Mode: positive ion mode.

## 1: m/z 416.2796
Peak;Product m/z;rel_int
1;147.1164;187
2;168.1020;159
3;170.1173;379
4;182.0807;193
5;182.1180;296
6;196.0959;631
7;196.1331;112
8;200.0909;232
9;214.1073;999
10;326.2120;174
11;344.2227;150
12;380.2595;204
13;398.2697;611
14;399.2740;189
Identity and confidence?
Likely formula C25H37NO4 ([M+H]+, ion C25H38NO4+). Observed at 357 s.
Peak assignments: m/z 214.1073 C10H16NO4+; m/z 200.0909 C9H14NO4+; m/z 196.1331 C11H18NO2+; m/z 196.0959 C10H14NO3+; m/z 182.0807 C9H12NO3+; m/z 170.1173 C9H16NO2+; m/z 168.1020 C9H14NO2+; m/z 147.1164 C11H15+

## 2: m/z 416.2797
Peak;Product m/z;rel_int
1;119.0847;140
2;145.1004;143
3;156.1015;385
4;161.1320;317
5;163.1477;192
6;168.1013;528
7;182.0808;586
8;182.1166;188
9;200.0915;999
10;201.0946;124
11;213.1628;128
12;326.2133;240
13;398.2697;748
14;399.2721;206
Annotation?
Likely formula C25H37NO4 ([M+H]+, ion C25H38NO4+). Observed at 349 s.
Peak assignments: m/z 213.1628 C16H21+; m/z 200.0915 C9H14NO4+; m/z 182.1166 C10H16NO2+; m/z 182.0808 C9H12NO3+; m/z 168.1013 C9H14NO2+; m/z 163.1477 C12H19+; m/z 161.1320 C12H17+; m/z 156.1015 C8H14NO2+; m/z 145.1004 C11H13+; m/z 119.0847 C9H11+
Ranked candidates for C25H37NO4 [M+H]+: 30% CC1CC(C)C2C(C=CC(C3(C)OC3C)C2C(=O)C2=C(O)C(C(C)C)N(C)C2=O)C1; 70% not listed

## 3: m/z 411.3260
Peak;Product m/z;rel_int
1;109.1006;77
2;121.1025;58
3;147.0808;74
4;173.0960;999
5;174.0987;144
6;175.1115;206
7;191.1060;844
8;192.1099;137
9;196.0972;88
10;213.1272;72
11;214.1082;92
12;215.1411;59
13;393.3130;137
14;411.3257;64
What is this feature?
Composition C28H43O2+; not identified further. Likely class: Steroids and steroid derivatives. Observed at 381 s.
Peak assignments: m/z 411.3257 C28H43O2+ precursor; m/z 393.3130 C28H41O+ (loss of H2O); m/z 213.1272 C15H17O+; m/z 191.1060 C12H15O2+; m/z 175.1115 C12H15O+; m/z 173.0960 C12H13O+; m/z 147.0808 C10H11O+; m/z 109.1006 C8H13+

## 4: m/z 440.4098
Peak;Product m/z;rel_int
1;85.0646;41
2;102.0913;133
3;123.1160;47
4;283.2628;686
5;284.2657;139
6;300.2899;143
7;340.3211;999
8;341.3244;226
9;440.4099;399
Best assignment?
Likely formula C27H53NO3 ([M+H]+, ion C27H54NO3+). Observed at 313 s.
Peak assignments: m/z 440.4099 C27H54NO3+ precursor; m/z 340.3211 C21H42NO2+; m/z 300.2899 C18H38NO2+; m/z 283.2628 C18H35O2+; m/z 123.1160 C9H15+; m/z 102.0913 C5H12NO+; m/z 85.0646 C5H9O+
Ranked candidates for C27H53NO3 [M+H]+: 20% CCCCCCCCCCCCCCCC(=O)OCCN1C(C)(C)CC(O)CC1(C)C (in silico); 80% not listed

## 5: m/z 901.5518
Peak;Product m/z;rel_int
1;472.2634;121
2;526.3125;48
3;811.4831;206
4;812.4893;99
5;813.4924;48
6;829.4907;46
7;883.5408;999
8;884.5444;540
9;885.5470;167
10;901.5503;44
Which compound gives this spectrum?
Not annotated. Observed at 368 s.

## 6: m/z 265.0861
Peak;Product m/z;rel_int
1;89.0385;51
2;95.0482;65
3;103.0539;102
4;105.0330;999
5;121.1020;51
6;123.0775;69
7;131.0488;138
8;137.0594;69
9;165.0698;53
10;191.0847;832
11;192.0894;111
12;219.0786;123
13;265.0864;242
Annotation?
Composition C17H13O3+; not identified further. Observed at 260 s.
Peak assignments: m/z 265.0864 C17H13O3+ precursor; m/z 219.0786 C16H11O+ (loss of CH2O2); m/z 191.0847 C15H11+ (loss of C2H2O3); m/z 165.0698 C13H9+; m/z 131.0488 C9H7O+; m/z 105.0330 C7H5O+; m/z 103.0539 C8H7+; m/z 95.0482 C6H7O+; m/z 89.0385 C7H5+

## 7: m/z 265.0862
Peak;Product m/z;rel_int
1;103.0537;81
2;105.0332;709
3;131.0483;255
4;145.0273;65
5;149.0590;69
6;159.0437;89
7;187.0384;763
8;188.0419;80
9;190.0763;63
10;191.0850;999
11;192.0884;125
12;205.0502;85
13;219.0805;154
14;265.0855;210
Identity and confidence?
Composition C17H13O3+; not identified further. Observed at 246 s.
Peak assignments: m/z 265.0855 C17H13O3+ precursor; m/z 219.0805 C16H11O+ (loss of CH2O2); m/z 191.0850 C15H11+ (loss of C2H2O3); m/z 187.0384 C11H7O3+ (loss of C6H6); m/z 159.0437 C10H7O2+; m/z 149.0590 C9H9O2+; m/z 145.0273 C9H5O2+; m/z 131.0483 C9H7O+; m/z 105.0332 C7H5O+; m/z 103.0537 C8H7+

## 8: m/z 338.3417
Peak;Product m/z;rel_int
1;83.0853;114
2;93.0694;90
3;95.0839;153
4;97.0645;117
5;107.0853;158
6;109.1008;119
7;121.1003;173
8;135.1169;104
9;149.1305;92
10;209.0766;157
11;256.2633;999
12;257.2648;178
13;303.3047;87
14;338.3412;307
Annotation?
Composition C22H44NO+; not identified further. Observed at 401 s.
Peak assignments: m/z 338.3412 C22H44NO+ precursor; m/z 303.3047 C22H39+ (loss of H2O + NH3); m/z 256.2633 C16H34NO+ (loss of C6H10); m/z 135.1169 C10H15+; m/z 121.1003 C9H13+; m/z 109.1008 C8H13+; m/z 107.0853 C8H11+; m/z 97.0645 C6H9O+; m/z 93.0694 C7H9+; m/z 83.0853 C6H11+

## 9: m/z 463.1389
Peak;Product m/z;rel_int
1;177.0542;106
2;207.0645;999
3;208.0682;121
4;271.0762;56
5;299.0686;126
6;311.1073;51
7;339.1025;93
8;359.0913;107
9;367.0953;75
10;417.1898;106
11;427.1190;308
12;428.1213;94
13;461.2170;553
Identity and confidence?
Not annotated. Observed at 232 s.

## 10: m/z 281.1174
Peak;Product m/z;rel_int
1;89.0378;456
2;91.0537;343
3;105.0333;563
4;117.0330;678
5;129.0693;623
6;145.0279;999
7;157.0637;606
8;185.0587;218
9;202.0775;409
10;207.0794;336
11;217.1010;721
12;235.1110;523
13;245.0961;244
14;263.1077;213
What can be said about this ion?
Composition C18H17O3+; not identified further. Observed at 215 s.
Peak assignments: m/z 245.0961 C18H13O+ (loss of 2 H2O); m/z 235.1110 C17H15O+ (loss of CH2O2); m/z 217.1010 C17H13+ (loss of CH2O2 + H2O); m/z 207.0794 C15H11O+ (loss of C3H6O2); m/z 202.0775 C16H10+•; m/z 185.0587 C12H9O2+ (loss of C6H8O); m/z 157.0637 C11H9O+; m/z 145.0279 C9H5O2+; m/z 129.0693 C10H9+; m/z 117.0330 C8H5O+; m/z 105.0333 C7H5O+; m/z 91.0537 C7H7+; m/z 89.0378 C7H5+

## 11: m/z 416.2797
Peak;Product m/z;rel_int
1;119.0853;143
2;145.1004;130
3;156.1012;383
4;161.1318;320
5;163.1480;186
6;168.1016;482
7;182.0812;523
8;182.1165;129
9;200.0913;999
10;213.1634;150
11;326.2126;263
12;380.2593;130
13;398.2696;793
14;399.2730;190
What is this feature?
Likely formula C25H37NO4 ([M+H]+, ion C25H38NO4+). Observed at 348 s.
Peak assignments: m/z 213.1634 C16H21+; m/z 200.0913 C9H14NO4+; m/z 182.1165 C10H16NO2+; m/z 182.0812 C9H12NO3+; m/z 168.1016 C9H14NO2+; m/z 163.1480 C12H19+; m/z 161.1318 C12H17+; m/z 156.1012 C8H14NO2+; m/z 145.1004 C11H13+; m/z 119.0853 C9H11+
Ranked candidates for C25H37NO4 [M+H]+: 30% CC1CC(C)C2C(C=CC(C3(C)OC3C)C2C(=O)C2=C(O)C(C(C)C)N(C)C2=O)C1; 70% not listed

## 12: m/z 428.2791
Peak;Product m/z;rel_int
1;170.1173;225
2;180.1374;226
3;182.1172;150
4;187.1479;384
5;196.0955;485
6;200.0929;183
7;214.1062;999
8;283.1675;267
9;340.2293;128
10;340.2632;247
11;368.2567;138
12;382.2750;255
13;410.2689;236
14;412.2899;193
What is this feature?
Composition C26H38NO4+; not identified further. Observed at 310 s.
Peak assignments: m/z 410.2689 C26H36NO3+ (loss of H2O); m/z 368.2567 C24H34NO2+ (loss of C2H4O2); m/z 340.2632 C23H34NO+ (loss of C3H4O3); m/z 283.1675 C19H23O2+; m/z 214.1062 C10H16NO4+; m/z 196.0955 C10H14NO3+; m/z 187.1479 C14H19+; m/z 182.1172 C10H16NO2+; m/z 180.1374 C11H18NO+; m/z 170.1173 C9H16NO2+

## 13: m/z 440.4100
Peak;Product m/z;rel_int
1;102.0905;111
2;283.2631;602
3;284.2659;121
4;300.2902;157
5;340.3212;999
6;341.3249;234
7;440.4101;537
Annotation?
Likely formula C27H53NO3 ([M+H]+, ion C27H54NO3+). Observed at 312 s.
Peak assignments: m/z 440.4101 C27H54NO3+ precursor; m/z 340.3212 C21H42NO2+; m/z 283.2631 C18H35O2+; m/z 102.0905 C5H12NO+
Ranked candidates for C27H53NO3 [M+H]+: 20% CCCCCCCCCCCCCCCC(=O)OCCN1C(C)(C)CC(O)CC1(C)C (in silico); 80% not listed

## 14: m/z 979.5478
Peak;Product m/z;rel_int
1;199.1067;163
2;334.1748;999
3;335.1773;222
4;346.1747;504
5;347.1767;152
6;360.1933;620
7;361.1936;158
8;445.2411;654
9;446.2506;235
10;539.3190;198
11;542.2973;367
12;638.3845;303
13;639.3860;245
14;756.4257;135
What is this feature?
Unknown. Observed at 321 s.

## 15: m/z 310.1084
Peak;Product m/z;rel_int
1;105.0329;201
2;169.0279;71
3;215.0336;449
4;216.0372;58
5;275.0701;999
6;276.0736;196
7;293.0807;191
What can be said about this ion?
Likely formula C18H12O4 ([M+NH4]+, ion C18H16NO4+). Observed at 260 s.
Peak assignments: m/z 293.0807 C18H13O4+ (loss of NH3); m/z 275.0701 C18H11O3+ (loss of H2O + NH3); m/z 215.0336 C12H7O4+ (loss of C6H9N); m/z 105.0329 C7H5O+
Ranked candidates for C18H12O4 [M+NH4]+: 16% 4-benzoyl-5-phenylfuran-3-carboxylic acid, O=C(O)c1coc(-c2ccccc2)c1C(=O)c1ccccc1; 84% not listed

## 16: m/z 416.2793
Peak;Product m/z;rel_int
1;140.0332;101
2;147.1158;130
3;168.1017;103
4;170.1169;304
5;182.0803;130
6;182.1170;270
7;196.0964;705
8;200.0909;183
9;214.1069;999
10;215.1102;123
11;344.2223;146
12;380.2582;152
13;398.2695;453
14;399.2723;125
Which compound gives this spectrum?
Likely formula C25H37NO4 ([M+H]+, ion C25H38NO4+). Observed at 362 s.
Peak assignments: m/z 380.2582 C25H34NO2+ (loss of 2 H2O); m/z 344.2223 C21H30NO3+ (loss of C4H8O); m/z 214.1069 C10H16NO4+; m/z 200.0909 C9H14NO4+; m/z 196.0964 C10H14NO3+; m/z 182.1170 C10H16NO2+; m/z 182.0803 C9H12NO3+; m/z 170.1169 C9H16NO2+; m/z 168.1017 C9H14NO2+; m/z 147.1158 C11H15+; m/z 140.0332 C6H6NO3+

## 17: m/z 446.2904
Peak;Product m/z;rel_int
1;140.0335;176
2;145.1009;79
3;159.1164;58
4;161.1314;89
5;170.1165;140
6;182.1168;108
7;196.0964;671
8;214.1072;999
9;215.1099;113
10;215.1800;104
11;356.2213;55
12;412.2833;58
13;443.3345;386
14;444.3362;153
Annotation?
Likely formula C26H39NO5 ([M+H]+, ion C26H40NO5+). Observed at 336 s.
Peak assignments: m/z 356.2213 C22H30NO3+ (loss of C4H10O2); m/z 214.1072 C10H16NO4+; m/z 196.0964 C10H14NO3+; m/z 182.1168 C10H16NO2+; m/z 170.1165 C9H16NO2+; m/z 161.1314 C12H17+; m/z 159.1164 C12H15+; m/z 145.1009 C11H13+; m/z 140.0335 C6H6NO3+

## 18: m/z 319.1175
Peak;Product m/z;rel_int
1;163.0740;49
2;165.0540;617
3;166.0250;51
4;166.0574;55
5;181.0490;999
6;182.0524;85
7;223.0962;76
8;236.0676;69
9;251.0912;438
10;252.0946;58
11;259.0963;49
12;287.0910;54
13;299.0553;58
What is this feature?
Neutral formula C17H18O6 ([M+H]+); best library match Dechlorogriseofulvin, SMILES C1(=O)c2c(OC)cc(OC)cc2OC12C(OC)=CC(=O)CC2C. (Benzofurans). Observed at 227 s.
Peak assignments: m/z 287.0910 C16H15O5+ (loss of CH4O); m/z 259.0963 C15H15O4+ (loss of C2H4O2); m/z 251.0912 C13H15O5+ (loss of C4H4O); m/z 223.0962 C12H15O4+ (loss of C5H4O2); m/z 181.0490 C9H9O4+; m/z 165.0540 C9H9O3+; m/z 163.0740 C10H11O2+

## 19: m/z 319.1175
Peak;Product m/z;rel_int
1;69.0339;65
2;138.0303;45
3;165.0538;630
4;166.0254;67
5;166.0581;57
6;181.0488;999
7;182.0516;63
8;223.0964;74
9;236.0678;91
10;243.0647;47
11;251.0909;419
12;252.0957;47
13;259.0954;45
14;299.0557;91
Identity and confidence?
Dechlorogriseofulvin, C17H18O6, [M+H]+, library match (level 2). SMILES COC1=CC(=O)CC(C)C12Oc1cc(OC)cc(OC)c1C2=O. Class: Organoheterocyclic compounds / Benzofurans. Observed at 228 s.
Peak assignments: m/z 259.0954 C15H15O4+ (loss of C2H4O2); m/z 251.0909 C13H15O5+ (loss of C4H4O); m/z 243.0647 C14H11O4+ (loss of C3H8O2); m/z 223.0964 C12H15O4+ (loss of C5H4O2); m/z 181.0488 C9H9O4+; m/z 165.0538 C9H9O3+

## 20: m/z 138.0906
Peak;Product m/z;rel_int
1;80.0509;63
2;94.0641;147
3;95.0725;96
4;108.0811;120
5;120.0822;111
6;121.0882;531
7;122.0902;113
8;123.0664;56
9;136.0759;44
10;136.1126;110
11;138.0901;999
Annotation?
Likely formula C8H11NO ([M+H]+, ion C8H12NO+). Observed at 491 s.
Peak assignments: m/z 138.0901 C8H12NO+ precursor; m/z 121.0882 C8H11N+•; m/z 108.0811 C7H10N+ (loss of CH2O); m/z 94.0641 C6H8N+ (loss of C2H4O)

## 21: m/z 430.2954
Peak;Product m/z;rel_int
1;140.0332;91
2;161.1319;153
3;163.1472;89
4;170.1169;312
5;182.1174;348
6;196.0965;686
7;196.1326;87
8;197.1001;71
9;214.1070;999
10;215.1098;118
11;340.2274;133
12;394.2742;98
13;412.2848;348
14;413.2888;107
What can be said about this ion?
Level 2: C26H39NO4 | [M+H]+ | CCC(C)c1c(O)c(C(=O)C2C3C(C)CC(C)CC3C=CC2C2(C)OC2C)c(O)n1C. Observed at 375 s.
Peak assignments: m/z 412.2848 C26H38NO3+ (loss of H2O); m/z 394.2742 C26H36NO2+ (loss of 2 H2O); m/z 340.2274 C22H30NO2+ (loss of C4H10O2); m/z 214.1070 C10H16NO4+; m/z 196.1326 C11H18NO2+; m/z 196.0965 C10H14NO3+; m/z 182.1174 C10H16NO2+; m/z 170.1169 C9H16NO2+; m/z 163.1472 C12H19+; m/z 161.1319 C12H17+; m/z 140.0332 C6H6NO3+

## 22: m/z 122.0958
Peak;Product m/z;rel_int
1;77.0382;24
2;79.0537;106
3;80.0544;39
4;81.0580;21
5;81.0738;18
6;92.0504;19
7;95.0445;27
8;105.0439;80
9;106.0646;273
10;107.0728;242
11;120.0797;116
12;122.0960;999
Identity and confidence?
Composition C8H12N+; not identified further. Observed at 505 s.
Peak assignments: m/z 122.0960 C8H12N+ precursor; m/z 107.0728 C7H9N+•; m/z 106.0646 C7H8N+ (loss of CH4); m/z 79.0537 C6H7+ (loss of C2H5N); m/z 77.0382 C6H5+ (loss of C2H7N)

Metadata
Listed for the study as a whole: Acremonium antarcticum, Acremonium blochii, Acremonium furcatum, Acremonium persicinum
MS platform: impact HD
Preparation in this study: Fungi grown on Cheerios-based medium, extracted, analysed by LC-MS/MS on a Bruker impact HD QTOF.
Sample: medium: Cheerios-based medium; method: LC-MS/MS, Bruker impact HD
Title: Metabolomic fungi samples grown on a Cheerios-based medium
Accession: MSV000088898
